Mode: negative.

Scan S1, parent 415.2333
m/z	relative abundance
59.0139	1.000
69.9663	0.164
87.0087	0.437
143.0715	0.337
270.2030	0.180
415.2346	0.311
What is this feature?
Peaks explained: 143.0715 C7H11O3-, 87.0087 C3H3O3-, 59.0139 C2H3O2-. The ion is C21H35O8-. Estimated probability 0.92. RT = 744 s Collision energy 30.

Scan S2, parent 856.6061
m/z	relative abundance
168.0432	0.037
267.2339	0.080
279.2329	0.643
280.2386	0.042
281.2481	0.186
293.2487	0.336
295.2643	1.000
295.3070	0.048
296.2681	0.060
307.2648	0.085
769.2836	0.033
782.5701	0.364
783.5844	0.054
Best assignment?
Head-group and chain ions give phosphatidylcholine: PC 18:2_19:1, C45H84NO8P, [M+CH3COO]-. RT = 744 s Collision energy 30.

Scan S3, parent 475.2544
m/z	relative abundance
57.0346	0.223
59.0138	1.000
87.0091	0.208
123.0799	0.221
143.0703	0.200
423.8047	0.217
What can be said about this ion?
Main product ions: 87.0091 C3H3O3-, 59.0138 C2H3O2-, 57.0346 C3H5O-. The ion is C23H39O10-. Estimated probability 0.93. RT = 744 s Collision energy 30.

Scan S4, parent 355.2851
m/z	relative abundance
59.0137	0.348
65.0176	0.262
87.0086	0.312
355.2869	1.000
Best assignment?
Main product ions: 87.0086 C3H3O3-, 59.0137 C2H3O2-. The ion is C21H39O4-. Estimated probability 0.96. RT = 745 s Collision energy 30.

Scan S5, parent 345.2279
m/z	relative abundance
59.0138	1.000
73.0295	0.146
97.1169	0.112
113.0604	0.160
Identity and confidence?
Main product ions: 113.0604 C6H9O2-, 59.0138 C2H3O2-. The ion is C18H33O6-. Estimated probability 0.99. RT = 745 s Collision energy 30.

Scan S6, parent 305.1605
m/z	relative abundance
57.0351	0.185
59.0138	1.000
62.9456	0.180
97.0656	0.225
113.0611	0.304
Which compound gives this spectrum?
Fragment formulas: 113.0611 C6H9O2-, 59.0138 C2H3O2-. Best ion formula, uncertain: C14H25O7-. Estimated probability 0.72. RT = 745 s Collision energy 30.

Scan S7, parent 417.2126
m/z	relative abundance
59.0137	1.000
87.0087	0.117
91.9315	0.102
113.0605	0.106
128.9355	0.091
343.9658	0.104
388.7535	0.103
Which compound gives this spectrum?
The ion is C20H33O9-. Estimated probability 0.97. RT = 745 s Collision energy 30.

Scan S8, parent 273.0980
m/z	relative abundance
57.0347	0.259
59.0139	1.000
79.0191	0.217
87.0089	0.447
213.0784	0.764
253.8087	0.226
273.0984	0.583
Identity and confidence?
Main product ions: 87.0089 C3H3O3-, 79.0191 C5H3O-, 59.0139 C2H3O2-, 57.0347 C3H5O-. The ion is C12H17O7-. Estimated probability 0.99. RT = 745 s Collision energy 30.

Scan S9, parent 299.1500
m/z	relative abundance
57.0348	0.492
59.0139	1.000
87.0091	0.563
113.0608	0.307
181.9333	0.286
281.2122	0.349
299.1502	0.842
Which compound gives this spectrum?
Main product ions: 113.0608 C6H9O2-, 87.0091 C3H3O3-, 59.0139 C2H3O2-, 57.0348 C3H5O-. The ion is C15H23O6-. Estimated probability 0.98. RT = 746 s Collision energy 30.

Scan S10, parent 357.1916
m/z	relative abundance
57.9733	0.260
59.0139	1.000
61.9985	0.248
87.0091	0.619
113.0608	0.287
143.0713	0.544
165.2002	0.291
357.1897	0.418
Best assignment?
Main product ions: 143.0713 C7H11O3-, 113.0608 C6H9O2-, 87.0091 C3H3O3-, 59.0139 C2H3O2-. The ion is C18H29O7-. Estimated probability 0.99. RT = 746 s Collision energy 30.

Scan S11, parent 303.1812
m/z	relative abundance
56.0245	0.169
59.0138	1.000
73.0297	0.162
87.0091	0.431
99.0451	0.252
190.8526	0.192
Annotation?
Fragment formulas: 99.0451 C5H7O2-, 87.0091 C3H3O3-, 73.0297 C3H5O2-, 59.0138 C2H3O2-. The ion is C15H27O6-. Estimated probability 0.98. RT = 746 s Collision energy 30.

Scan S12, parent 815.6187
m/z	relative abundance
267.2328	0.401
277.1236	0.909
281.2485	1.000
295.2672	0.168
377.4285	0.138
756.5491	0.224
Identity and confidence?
No annotation. RT = 746 s Collision energy 30.

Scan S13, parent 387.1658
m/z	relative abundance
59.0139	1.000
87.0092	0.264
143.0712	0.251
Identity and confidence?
Assigned ions: 143.0712 C7H11O3-, 87.0092 C3H3O3-, 59.0139 C2H3O2-. The ion is C18H27O9-. Estimated probability 0.99. RT = 746 s Collision energy 30.

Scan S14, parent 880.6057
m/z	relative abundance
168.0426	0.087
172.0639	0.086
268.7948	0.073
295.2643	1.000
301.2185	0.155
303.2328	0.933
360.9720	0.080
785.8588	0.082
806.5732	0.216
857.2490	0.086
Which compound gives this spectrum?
Peaks explained: 303.2328 C20H31O2-, 295.2643 C19H35O2-, 168.0426 C4H11NO4P-. Head-group and chain ions give phosphatidylcholine: PC 19:1_20:4, C47H84NO8P, [M+CH3COO]-. Double-bond positions are not determined. RT = 746 s Collision energy 30.

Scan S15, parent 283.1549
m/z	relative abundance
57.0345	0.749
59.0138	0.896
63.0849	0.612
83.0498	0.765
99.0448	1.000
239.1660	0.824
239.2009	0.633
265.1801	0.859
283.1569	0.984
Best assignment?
Fragment formulas: 239.1660 C14H23O3-, 99.0448 C5H7O2-, 83.0498 C5H7O-, 59.0138 C2H3O2-, 57.0345 C3H5O-. The ion is C15H23O5-. Estimated probability 1.00. RT = 746 s Collision energy 30.

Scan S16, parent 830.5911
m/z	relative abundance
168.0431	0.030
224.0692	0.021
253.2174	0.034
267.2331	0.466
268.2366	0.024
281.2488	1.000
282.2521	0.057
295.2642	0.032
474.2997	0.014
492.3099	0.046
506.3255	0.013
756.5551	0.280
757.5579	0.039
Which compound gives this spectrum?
Lipid: PC 17:1_18:1 (C43H82NO8P, [M+CH3COO]-). RT = 747 s Collision energy 30.

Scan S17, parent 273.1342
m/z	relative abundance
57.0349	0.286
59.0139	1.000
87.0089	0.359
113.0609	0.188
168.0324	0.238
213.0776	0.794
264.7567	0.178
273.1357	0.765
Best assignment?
Fragment formulas: 213.0776 C10H13O5-, 59.0139 C2H3O2-. The ion is C13H21O6-. Estimated probability 1.00. RT = 747 s Collision energy 30.

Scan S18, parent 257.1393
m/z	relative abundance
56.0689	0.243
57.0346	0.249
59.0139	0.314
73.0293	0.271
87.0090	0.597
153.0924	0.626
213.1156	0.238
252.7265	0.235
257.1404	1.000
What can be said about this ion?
Fragments: 153.0924 C9H13O2-, 87.0090 C3H3O3-, 73.0293 C3H5O2-, 59.0139 C2H3O2-, 57.0346 C3H5O-. The ion is C13H21O5-. Estimated probability 0.96. RT = 747 s Collision energy 30.

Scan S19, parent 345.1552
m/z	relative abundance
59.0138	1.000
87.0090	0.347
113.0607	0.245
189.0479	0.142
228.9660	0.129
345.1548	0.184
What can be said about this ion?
Fragments: 113.0607 C6H9O2-, 87.0090 C3H3O3-, 59.0138 C2H3O2-. The ion is C16H25O8-. Estimated probability 0.90. RT = 747 s Collision energy 30.

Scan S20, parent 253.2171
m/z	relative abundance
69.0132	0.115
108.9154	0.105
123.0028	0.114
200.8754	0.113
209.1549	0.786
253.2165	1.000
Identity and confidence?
The ion is C16H29O2-. Possibly formed in the source. Estimated probability 1.00. RT = 747 s Collision energy 30.

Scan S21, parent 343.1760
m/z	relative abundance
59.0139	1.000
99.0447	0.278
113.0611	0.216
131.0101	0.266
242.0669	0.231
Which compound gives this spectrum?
Peaks explained: 113.0611 C6H9O2-, 99.0447 C5H7O2-, 59.0139 C2H3O2-. The ion is C17H27O7-. Estimated probability 0.92. RT = 747 s Collision energy 30.

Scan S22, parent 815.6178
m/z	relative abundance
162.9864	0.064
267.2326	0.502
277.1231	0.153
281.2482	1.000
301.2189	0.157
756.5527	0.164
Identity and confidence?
Not annotated. RT = 747 s Collision energy 30.

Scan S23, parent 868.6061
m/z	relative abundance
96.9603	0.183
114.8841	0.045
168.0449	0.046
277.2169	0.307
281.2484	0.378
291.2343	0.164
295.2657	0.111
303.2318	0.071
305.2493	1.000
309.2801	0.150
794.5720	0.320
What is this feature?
Peaks explained: 305.2493 C20H33O2-, 281.2484 C18H33O2-. Lipid: PC 38:4 (C46H84NO8P, [M+CH3COO]-). Sum composition; the individual chains are not resolved. RT = 748 s Collision energy 30.

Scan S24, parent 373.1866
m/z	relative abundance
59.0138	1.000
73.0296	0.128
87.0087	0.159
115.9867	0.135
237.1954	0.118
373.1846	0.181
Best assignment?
The ion is C18H29O8-. Estimated probability 0.90. RT = 748 s Collision energy 30.

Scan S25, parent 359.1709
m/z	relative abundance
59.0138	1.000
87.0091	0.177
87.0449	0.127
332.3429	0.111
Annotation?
Assigned ions: 87.0091 C3H3O3-, 59.0138 C2H3O2-. The ion is C17H27O8-. Estimated probability 0.97. RT = 748 s Collision energy 30.

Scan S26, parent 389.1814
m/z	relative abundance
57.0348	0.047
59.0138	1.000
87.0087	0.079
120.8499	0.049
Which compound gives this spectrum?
Assigned ions: 87.0087 C3H3O3-, 59.0138 C2H3O2-, 57.0348 C3H5O-. The ion is C18H29O9-. Estimated probability 0.99. RT = 748 s Collision energy 30.

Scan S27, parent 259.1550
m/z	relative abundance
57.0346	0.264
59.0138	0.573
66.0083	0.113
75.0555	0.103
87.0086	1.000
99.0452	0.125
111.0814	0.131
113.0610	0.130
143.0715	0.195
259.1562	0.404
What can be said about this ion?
Fragment formulas: 143.0715 C7H11O3-, 87.0086 C3H3O3-, 59.0138 C2H3O2-, 57.0346 C3H5O-. The ion is C13H23O5-. Estimated probability 1.00. RT = 749 s Collision energy 30.

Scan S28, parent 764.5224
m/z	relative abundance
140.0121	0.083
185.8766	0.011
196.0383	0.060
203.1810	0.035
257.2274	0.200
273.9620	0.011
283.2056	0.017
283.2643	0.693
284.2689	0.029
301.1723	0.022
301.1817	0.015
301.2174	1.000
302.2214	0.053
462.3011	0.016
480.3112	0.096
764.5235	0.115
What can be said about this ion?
Fragments: 301.2174 C20H29O2-, 283.2643 C18H35O2-, 257.2274 C19H29-, 140.0121 C2H7NO4P-. [M-H]- of PE 18:0_20:5, C43H76NO8P (rule-based lipid annotation). RT = 749 s Collision energy 30.

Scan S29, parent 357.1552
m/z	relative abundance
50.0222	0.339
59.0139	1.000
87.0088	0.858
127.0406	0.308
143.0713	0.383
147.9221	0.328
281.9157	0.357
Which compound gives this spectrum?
Assigned ions: 143.0713 C7H11O3-, 127.0406 C6H7O3-, 87.0088 C3H3O3-, 59.0139 C2H3O2-. The ion is C17H25O8-. Estimated probability 0.96. RT = 749 s Collision energy 30.

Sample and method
Sample origin: Caenorhabditis elegans
Acquired on: Thermo Orbitrap ID-X Tribrid
Preparation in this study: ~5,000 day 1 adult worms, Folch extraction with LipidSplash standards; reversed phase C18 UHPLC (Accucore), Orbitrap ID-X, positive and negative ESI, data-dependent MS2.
Run details: method: negative mode lipidomics, C18; medium: NGM plates with OP50, 51 mM NaCl; genotype: osm-8(dr170) ptr-23(dr180) double mutant; time: day 1 adult; material: whole worms (day 1 adults)
Study: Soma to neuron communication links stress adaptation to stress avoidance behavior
